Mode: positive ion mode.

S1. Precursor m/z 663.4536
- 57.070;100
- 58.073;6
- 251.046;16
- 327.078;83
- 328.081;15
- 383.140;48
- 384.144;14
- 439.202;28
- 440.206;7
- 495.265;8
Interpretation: C42H64O4P+; most likely C42H63O4P as [M+H]+. No structure assigned. Likely class: Organic phosphoric acids and derivatives. Observed at 719 s.
Annotated peaks: m/z 57.070 C4H9+; m/z 251.046 C12H12O4P+; m/z 383.140 C22H24O4P+; m/z 439.202 C26H32O4P+; m/z 495.265 C30H40O4P+
Possible structures for C42H63O4P [M+H]+ (probability): 46% Tris(2,4-di-tert-butylphenyl)phosphate, CC(C)(C)c1ccc(OP(=O)(Oc2ccc(C(C)(C)C)cc2C(C)(C)C)Oc2ccc(C(C)(C)C)cc2C(C)(C)C)c(C(C)(C)C)c1; 5% tris[2-(2,4,4-trimethylpentan-2-yl)phenyl] phosphate, CC(C)(C)CC(C)(C)c1ccccc1OP(=O)(Oc1ccccc1C(C)(C)CC(C)(C)C)Oc1ccccc1C(C)(C)CC(C)(C)C; 49% none of these

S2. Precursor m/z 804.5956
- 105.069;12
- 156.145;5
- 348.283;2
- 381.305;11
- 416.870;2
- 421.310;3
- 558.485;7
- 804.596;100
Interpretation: No annotation. Observed at 657 s.

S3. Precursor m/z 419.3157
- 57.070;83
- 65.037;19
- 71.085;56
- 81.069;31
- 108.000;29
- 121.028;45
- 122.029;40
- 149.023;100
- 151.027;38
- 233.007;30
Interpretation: [M+H]+ of C26H42O4. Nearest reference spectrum Diisononyl phthalate, C(CCCCCOC(=O)c1ccccc1C(=O)OCCCCCCC(C)C)C(C)C; the fit is partial, so an isomer is as likely. Observed at 624 s.
Annotated peaks: m/z 57.070 C4H9+; m/z 71.085 C5H11+; m/z 121.028 C7H5O2+; m/z 149.023 C8H5O3+

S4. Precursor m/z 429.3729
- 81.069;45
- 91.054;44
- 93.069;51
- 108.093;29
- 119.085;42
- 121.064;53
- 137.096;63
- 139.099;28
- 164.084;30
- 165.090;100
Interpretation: Ion formula C29H49O2+; adduct and structure open. Observed at 660 s.
Annotated peaks: m/z 81.069 C6H9+; m/z 91.054 C7H7+; m/z 93.069 C7H9+; m/z 119.085 C9H11+; m/z 121.064 C8H9O+; m/z 137.096 C9H13O+; m/z 165.090 C10H13O2+

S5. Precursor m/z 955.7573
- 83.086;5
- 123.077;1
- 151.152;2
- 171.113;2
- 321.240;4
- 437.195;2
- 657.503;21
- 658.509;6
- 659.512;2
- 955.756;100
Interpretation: C57H104NaO9+; most likely C57H104O9 as [M+Na]+. No structure assigned. Observed at 758 s.
Annotated peaks: m/z 123.077 C6H12NaO+; m/z 657.503 C39H70NaO6+; m/z 658.509 C39H71NaO6+•; m/z 955.756 C57H104NaO9+ (precursor)

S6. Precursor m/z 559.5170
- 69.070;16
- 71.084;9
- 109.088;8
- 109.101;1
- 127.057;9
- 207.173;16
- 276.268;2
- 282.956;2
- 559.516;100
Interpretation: C34H68N2NaO2+; most likely C34H68N2O2 as [M+Na]+. No structure assigned. Another ion of the same compound would help confirm this. Observed at 755 s.
Annotated peaks: m/z 69.070 C5H9+; m/z 109.101 C8H13+; m/z 207.173 C14H23O+; m/z 276.268 C19H34N+; m/z 559.516 C34H68N2NaO2+ (precursor)

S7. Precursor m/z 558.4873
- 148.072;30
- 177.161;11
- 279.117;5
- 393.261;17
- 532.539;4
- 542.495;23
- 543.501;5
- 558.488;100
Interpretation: No confident match or formula. Observed at 658 s.

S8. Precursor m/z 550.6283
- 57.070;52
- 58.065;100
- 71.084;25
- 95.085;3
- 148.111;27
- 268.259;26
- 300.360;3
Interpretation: Ion formula C38H80N+; adduct and structure open. Observed at 696 s.
Annotated peaks: m/z 57.070 C4H9+; m/z 58.065 C3H8N+

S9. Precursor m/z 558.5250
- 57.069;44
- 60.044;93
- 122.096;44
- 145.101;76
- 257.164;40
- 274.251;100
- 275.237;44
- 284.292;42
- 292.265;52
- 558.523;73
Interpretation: Ion formula C37H68NO2+; adduct and structure open. Observed at 704 s.
Annotated peaks: m/z 57.069 C4H9+; m/z 145.101 C11H13+; m/z 274.251 C19H32N+; m/z 275.237 C19H31O+; m/z 558.523 C37H68NO2+ (precursor)

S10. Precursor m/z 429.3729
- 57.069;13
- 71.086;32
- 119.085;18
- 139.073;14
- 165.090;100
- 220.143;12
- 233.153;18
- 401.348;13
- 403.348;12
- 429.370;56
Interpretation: Ion formula C29H49O2+; adduct and structure open. Observed at 610 s.
Annotated peaks: m/z 57.069 C4H9+; m/z 119.085 C9H11+; m/z 165.090 C10H13O2+; m/z 233.153 C15H21O2+; m/z 429.370 C29H49O2+ (precursor)

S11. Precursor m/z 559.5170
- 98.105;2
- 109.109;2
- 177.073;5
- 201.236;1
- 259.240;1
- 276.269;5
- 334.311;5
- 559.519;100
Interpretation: C34H68N2NaO2+; most likely C34H68N2O2 as [M+Na]+. No structure assigned. Another ion of the same compound would help confirm this. Observed at 758 s.
Annotated peaks: m/z 276.269 C19H34N+; m/z 334.311 C22H40NO+; m/z 559.519 C34H68N2NaO2+ (precursor)

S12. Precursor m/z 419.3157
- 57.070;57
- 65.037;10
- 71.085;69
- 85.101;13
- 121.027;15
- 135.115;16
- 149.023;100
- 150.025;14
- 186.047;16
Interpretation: Diisononyl phthalate, C26H42O4, [M+H]+, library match (level 2). SMILES CC(C)CCCCCCOC(=O)c1ccccc1C(=O)OCCCCCCC(C)C The spectrum does not separate it from Maxacalcitol (C=C1C(=CC=C2CCCC3(C)C2CCC3C(C)OCCC(C)(C)O)CC(O)CC1O). Observed at 612 s.
Annotated peaks: m/z 57.070 C4H9+; m/z 71.085 C5H11+; m/z 85.101 C6H13+; m/z 149.023 C8H5O3+

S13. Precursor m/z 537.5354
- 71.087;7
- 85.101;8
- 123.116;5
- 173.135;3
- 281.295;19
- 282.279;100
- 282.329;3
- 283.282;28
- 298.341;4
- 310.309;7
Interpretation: C34H69N2O2+; most likely C34H68N2O2 as [M+H]+. No structure assigned. Observed at 761 s.
Annotated peaks: m/z 85.101 C6H13+; m/z 123.116 C9H15+; m/z 281.295 C18H37N2+; m/z 282.279 C18H36NO+; m/z 310.309 C20H40NO+
Possible structures for C34H68N2O2 [M+H]+ (probability): 50% N-[2-(hexadecanoylamino)ethyl]hexadecanamide, CCCCCCCCCCCCCCCC(=O)NCCNC(=O)CCCCCCCCCCCCCCC; 50% none of these

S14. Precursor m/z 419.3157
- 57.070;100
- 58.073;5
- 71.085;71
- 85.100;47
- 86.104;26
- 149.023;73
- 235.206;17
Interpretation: C26H43O4+ fits the precursor and fragments; [M+H]+ of C26H42O4. Structure not assigned. Observed at 748 s.
Annotated peaks: m/z 57.070 C4H9+; m/z 71.085 C5H11+; m/z 85.100 C6H13+; m/z 149.023 C8H5O3+; m/z 235.206 C16H27O+

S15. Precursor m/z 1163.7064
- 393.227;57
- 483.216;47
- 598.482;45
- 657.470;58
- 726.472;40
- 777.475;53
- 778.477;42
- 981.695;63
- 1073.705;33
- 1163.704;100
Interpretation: Unassigned. Observed at 639 s.

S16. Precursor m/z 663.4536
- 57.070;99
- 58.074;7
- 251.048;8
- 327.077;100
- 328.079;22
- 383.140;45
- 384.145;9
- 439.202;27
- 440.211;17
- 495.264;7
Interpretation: C42H64O4P+; most likely C42H63O4P as [M+H]+. No structure assigned. Observed at 720 s.
Annotated peaks: m/z 57.070 C4H9+; m/z 327.077 C18H16O4P+; m/z 383.140 C22H24O4P+; m/z 439.202 C26H32O4P+; m/z 440.211 C26H33O4P+•; m/z 495.264 C30H40O4P+
Possible structures for C42H63O4P [M+H]+ (probability): 47% Tris(2,4-di-tert-butylphenyl)phosphate, CC(C)(C)c1ccc(OP(=O)(Oc2ccc(C(C)(C)C)cc2C(C)(C)C)Oc2ccc(C(C)(C)C)cc2C(C)(C)C)c(C(C)(C)C)c1; 5% tris[2-(2,4,4-trimethylpentan-2-yl)phenyl] phosphate, CC(C)(C)CC(C)(C)c1ccccc1OP(=O)(Oc1ccccc1C(C)(C)CC(C)(C)C)Oc1ccccc1C(C)(C)CC(C)(C)C; 48% none of these

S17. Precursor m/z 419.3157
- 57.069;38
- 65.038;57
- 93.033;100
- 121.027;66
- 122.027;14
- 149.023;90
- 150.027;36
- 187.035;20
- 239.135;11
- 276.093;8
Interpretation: Level 3: C26H42O4 | [M+H]+ | Diisononyl phthalate or isomer | CC(C)CCCCCCOC(=O)c1ccccc1C(=O)OCCCCCCC(C)C. Observed at 611 s.
Annotated peaks: m/z 57.069 C4H9+; m/z 65.038 C5H5+; m/z 93.033 C6H5O+; m/z 121.027 C7H5O2+; m/z 149.023 C8H5O3+

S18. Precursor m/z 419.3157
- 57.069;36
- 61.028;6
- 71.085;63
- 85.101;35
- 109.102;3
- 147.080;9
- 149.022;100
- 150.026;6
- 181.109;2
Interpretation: Formula only (level 4): ion C26H43O4+; adduct uncertain. Observed at 613 s.
Annotated peaks: m/z 57.069 C4H9+; m/z 61.028 C2H5O2+; m/z 71.085 C5H11+; m/z 85.101 C6H13+; m/z 147.080 C10H11O+; m/z 149.022 C8H5O3+

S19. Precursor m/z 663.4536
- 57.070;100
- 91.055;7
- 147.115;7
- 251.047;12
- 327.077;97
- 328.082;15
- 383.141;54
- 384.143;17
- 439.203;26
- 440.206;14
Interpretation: C42H64O4P+; most likely C42H63O4P as [M+H]+. No structure assigned. Observed at 717 s.
Annotated peaks: m/z 57.070 C4H9+; m/z 251.047 C12H12O4P+; m/z 327.077 C18H16O4P+; m/z 383.141 C22H24O4P+; m/z 439.203 C26H32O4P+
Possible structures for C42H63O4P [M+H]+ (probability): 47% Tris(2,4-di-tert-butylphenyl)phosphate, CC(C)(C)c1ccc(OP(=O)(Oc2ccc(C(C)(C)C)cc2C(C)(C)C)Oc2ccc(C(C)(C)C)cc2C(C)(C)C)c(C(C)(C)C)c1; 5% tris[2-(2,4,4-trimethylpentan-2-yl)phenyl] phosphate, CC(C)(C)CC(C)(C)c1ccccc1OP(=O)(Oc1ccccc1C(C)(C)CC(C)(C)C)Oc1ccccc1C(C)(C)CC(C)(C)C; 48% none of these

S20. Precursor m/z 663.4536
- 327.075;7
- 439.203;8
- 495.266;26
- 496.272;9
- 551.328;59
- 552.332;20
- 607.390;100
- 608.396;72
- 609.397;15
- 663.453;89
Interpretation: [M+H]+ of Tris(2,4-di-tert-butylphenyl)phosphate (C42H63O4P); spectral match. CC(C)(C)c1ccc(OP(=O)(Oc2ccc(C(C)(C)C)cc2C(C)(C)C)Oc2ccc(C(C)(C)C)cc2C(C)(C)C)c(C(C)(C)C)c1. Observed at 716 s.
Annotated peaks: m/z 439.203 C26H32O4P+; m/z 495.266 C30H40O4P+; m/z 551.328 C34H48O4P+; m/z 607.390 C38H56O4P+; m/z 608.396 C38H57O4P+•; m/z 663.453 C42H64O4P+ (precursor)

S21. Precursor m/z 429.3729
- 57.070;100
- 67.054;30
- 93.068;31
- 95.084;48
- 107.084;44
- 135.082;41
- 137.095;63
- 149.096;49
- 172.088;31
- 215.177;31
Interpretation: Ion formula C29H49O2+; adduct and structure open. Observed at 610 s.
Annotated peaks: m/z 57.070 C4H9+; m/z 67.054 C5H7+; m/z 137.095 C9H13O+; m/z 149.096 C10H13O+; m/z 172.088 C12H12O+•

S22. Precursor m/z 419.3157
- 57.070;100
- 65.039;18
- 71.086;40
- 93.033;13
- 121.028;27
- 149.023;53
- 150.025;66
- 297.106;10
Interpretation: C26H42O4, seen as [M+H]+. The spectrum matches Diisononyl phthalate, CC(C)CCCCCCOC(=O)c1ccccc1C(=O)OCCCCCCC(C)C (MSI level 2). Isomers are not excluded. Observed at 612 s.
Annotated peaks: m/z 57.070 C4H9+; m/z 65.039 C5H5+; m/z 71.086 C5H11+; m/z 93.033 C6H5O+; m/z 121.028 C7H5O2+; m/z 149.023 C8H5O3+

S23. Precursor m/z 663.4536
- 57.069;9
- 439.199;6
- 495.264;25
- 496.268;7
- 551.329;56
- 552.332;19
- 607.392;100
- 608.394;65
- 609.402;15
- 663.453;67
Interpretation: Putatively Tris(2,4-di-tert-butylphenyl)phosphate (C42H63O4P, [M+H]+): CC(C)(C)c1ccc(OP(=O)(Oc2ccc(C(C)(C)C)cc2C(C)(C)C)Oc2ccc(C(C)(C)C)cc2C(C)(C)C)c(C(C)(C)C)c1. Observed at 715 s.
Annotated peaks: m/z 495.264 C30H40O4P+; m/z 551.329 C34H48O4P+; m/z 607.392 C38H56O4P+; m/z 608.394 C38H57O4P+•; m/z 609.402 C38H58O4P+; m/z 663.453 C42H64O4P+ (precursor)

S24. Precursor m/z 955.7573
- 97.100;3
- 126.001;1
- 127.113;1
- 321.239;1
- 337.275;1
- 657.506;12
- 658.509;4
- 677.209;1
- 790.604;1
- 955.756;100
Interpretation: C57H104NaO9+; most likely C57H104O9 as [M+Na]+. No structure assigned. Observed at 757 s.
Annotated peaks: m/z 97.100 C7H13+; m/z 321.239 C18H34NaO3+; m/z 955.756 C57H104NaO9+ (precursor)

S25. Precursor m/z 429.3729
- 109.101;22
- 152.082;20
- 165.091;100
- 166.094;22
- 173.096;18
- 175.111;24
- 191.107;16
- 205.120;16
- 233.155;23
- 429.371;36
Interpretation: Ion formula C29H49O2+; adduct and structure open. Observed at 661 s.
Annotated peaks: m/z 109.101 C8H13+; m/z 165.091 C10H13O2+; m/z 173.096 C12H13O+; m/z 175.111 C12H15O+; m/z 429.371 C29H49O2+ (precursor)

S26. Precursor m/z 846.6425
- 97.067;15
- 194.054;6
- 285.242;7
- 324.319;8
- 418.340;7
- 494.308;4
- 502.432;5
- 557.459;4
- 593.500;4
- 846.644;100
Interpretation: No annotation. Observed at 769 s.

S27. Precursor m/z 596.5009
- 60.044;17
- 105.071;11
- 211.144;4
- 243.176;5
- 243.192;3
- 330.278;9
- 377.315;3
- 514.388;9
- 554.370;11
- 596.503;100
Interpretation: Unknown. Observed at 652 s.

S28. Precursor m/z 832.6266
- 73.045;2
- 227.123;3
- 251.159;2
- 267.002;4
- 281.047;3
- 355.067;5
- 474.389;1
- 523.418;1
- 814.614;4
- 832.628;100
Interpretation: No annotation. Observed at 726 s.

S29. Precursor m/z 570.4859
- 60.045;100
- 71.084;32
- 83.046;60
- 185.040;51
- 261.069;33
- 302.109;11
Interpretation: Unassigned. Observed at 652 s.

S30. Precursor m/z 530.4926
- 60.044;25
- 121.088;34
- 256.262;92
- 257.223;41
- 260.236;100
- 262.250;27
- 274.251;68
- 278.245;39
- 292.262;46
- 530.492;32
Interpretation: Ion formula C35H64NO2+; adduct and structure open. Observed at 642 s.
Annotated peaks: m/z 60.044 C2H6NO+; m/z 121.088 C8H11N+•; m/z 256.262 C16H34NO+; m/z 260.236 C18H30N+; m/z 274.251 C19H32N+; m/z 292.262 C19H34NO+; m/z 530.492 C35H64NO2+ (precursor)

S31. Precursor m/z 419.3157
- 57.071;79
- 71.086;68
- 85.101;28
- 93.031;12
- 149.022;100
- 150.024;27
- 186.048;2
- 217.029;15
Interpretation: Level 4: C26H43O4+. Observed at 624 s.
Annotated peaks: m/z 57.071 C4H9+; m/z 71.086 C5H11+; m/z 85.101 C6H13+; m/z 149.022 C8H5O3+

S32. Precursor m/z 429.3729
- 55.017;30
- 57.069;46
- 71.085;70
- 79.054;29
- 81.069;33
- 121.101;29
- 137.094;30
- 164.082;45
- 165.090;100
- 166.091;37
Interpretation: Ion formula C29H49O2+; adduct and structure open. Observed at 610 s.
Annotated peaks: m/z 55.017 C3H3O+; m/z 57.069 C4H9+; m/z 71.085 C5H11+; m/z 79.054 C6H7+; m/z 81.069 C6H9+; m/z 121.101 C9H13+; m/z 164.082 C10H12O2+•; m/z 165.090 C10H13O2+

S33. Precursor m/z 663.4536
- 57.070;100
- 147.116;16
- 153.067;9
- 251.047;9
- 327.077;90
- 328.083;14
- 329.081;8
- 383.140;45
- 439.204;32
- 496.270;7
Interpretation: C42H64O4P+; most likely C42H63O4P as [M+H]+. No structure assigned. Likely class: Organic phosphoric acids and derivatives. Observed at 714 s.
Annotated peaks: m/z 57.070 C4H9+; m/z 147.116 C11H15+; m/z 153.067 C5H14O3P+; m/z 251.047 C12H12O4P+; m/z 327.077 C18H16O4P+; m/z 383.140 C22H24O4P+
Possible structures for C42H63O4P [M+H]+ (probability): 47% Tris(2,4-di-tert-butylphenyl)phosphate, CC(C)(C)c1ccc(OP(=O)(Oc2ccc(C(C)(C)C)cc2C(C)(C)C)Oc2ccc(C(C)(C)C)cc2C(C)(C)C)c(C(C)(C)C)c1; 5% tris[2-(2,4,4-trimethylpentan-2-yl)phenyl] phosphate, CC(C)(C)CC(C)(C)c1ccccc1OP(=O)(Oc1ccccc1C(C)(C)CC(C)(C)C)Oc1ccccc1C(C)(C)CC(C)(C)C; 48% none of these

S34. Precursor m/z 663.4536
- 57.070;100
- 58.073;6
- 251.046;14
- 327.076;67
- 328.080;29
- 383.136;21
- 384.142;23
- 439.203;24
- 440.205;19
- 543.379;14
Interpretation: C42H64O4P+; most likely C42H63O4P as [M+H]+. No structure assigned. Observed at 722 s.
Annotated peaks: m/z 57.070 C4H9+; m/z 251.046 C12H12O4P+; m/z 327.076 C18H16O4P+; m/z 439.203 C26H32O4P+
Possible structures for C42H63O4P [M+H]+ (probability): 46% Tris(2,4-di-tert-butylphenyl)phosphate, CC(C)(C)c1ccc(OP(=O)(Oc2ccc(C(C)(C)C)cc2C(C)(C)C)Oc2ccc(C(C)(C)C)cc2C(C)(C)C)c(C(C)(C)C)c1; 5% tris[2-(2,4,4-trimethylpentan-2-yl)phenyl] phosphate, CC(C)(C)CC(C)(C)c1ccccc1OP(=O)(Oc1ccccc1C(C)(C)CC(C)(C)C)Oc1ccccc1C(C)(C)CC(C)(C)C; 49% none of these

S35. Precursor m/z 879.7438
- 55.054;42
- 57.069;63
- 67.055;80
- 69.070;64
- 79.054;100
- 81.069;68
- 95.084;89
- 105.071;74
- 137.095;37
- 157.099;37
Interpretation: Ion formula C57H99O6+; adduct and structure open. Observed at 753 s.
Annotated peaks: m/z 55.054 C4H7+; m/z 57.069 C4H9+; m/z 67.055 C5H7+; m/z 69.070 C5H9+; m/z 79.054 C6H7+; m/z 81.069 C6H9+; m/z 95.084 C7H11+; m/z 137.095 C9H13O+

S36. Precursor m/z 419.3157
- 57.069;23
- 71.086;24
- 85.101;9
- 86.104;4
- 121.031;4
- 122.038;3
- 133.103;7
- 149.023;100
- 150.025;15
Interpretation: Neutral formula C26H42O4 ([M+H]+); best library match Diisononyl phthalate, SMILES CC(C)CCCCCCOC(=O)c1ccccc1C(=O)OCCCCCCC(C)C. Ambiguous: Maxacalcitol (C=C1C(=CC=C2CCCC3(C)C2CCC3C(C)OCCC(C)(C)O)CC(O)CC1O) fits too. Observed at 611 s.
Annotated peaks: m/z 57.069 C4H9+; m/z 71.086 C5H11+; m/z 85.101 C6H13+; m/z 149.023 C8H5O3+

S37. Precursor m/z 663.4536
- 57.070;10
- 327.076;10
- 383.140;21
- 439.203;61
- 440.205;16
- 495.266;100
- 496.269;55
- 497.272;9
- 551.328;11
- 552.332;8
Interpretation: Tentative: Tris(2,4-di-tert-butylphenyl)phosphate (C42H63O4P, [M+H]+), CC(C)(C)c1ccc(OP(=O)(Oc2ccc(C(C)(C)C)cc2C(C)(C)C)Oc2ccc(C(C)(C)C)cc2C(C)(C)C)c(C(C)(C)C)c1, or a close isomer. Observed at 716 s.
Annotated peaks: m/z 327.076 C18H16O4P+; m/z 383.140 C22H24O4P+; m/z 439.203 C26H32O4P+; m/z 495.266 C30H40O4P+; m/z 496.269 C30H41O4P+•; m/z 551.328 C34H48O4P+

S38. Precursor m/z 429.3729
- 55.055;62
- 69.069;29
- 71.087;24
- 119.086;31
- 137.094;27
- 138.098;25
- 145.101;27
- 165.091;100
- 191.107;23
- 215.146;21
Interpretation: Ion formula C29H49O2+; adduct and structure open. Observed at 623 s.
Annotated peaks: m/z 55.055 C4H7+; m/z 69.069 C5H9+; m/z 119.086 C9H11+; m/z 145.101 C11H13+; m/z 165.091 C10H13O2+; m/z 191.107 C12H15O2+

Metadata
Sample origin: Tunicata
Mass spectrometer: 6545 Q-TOF LC/MS
Preparation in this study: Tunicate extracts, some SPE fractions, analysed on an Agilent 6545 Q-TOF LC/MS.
Material: tunicate
Method: Agilent 6545 Q-TOF LC/MS
Dataset: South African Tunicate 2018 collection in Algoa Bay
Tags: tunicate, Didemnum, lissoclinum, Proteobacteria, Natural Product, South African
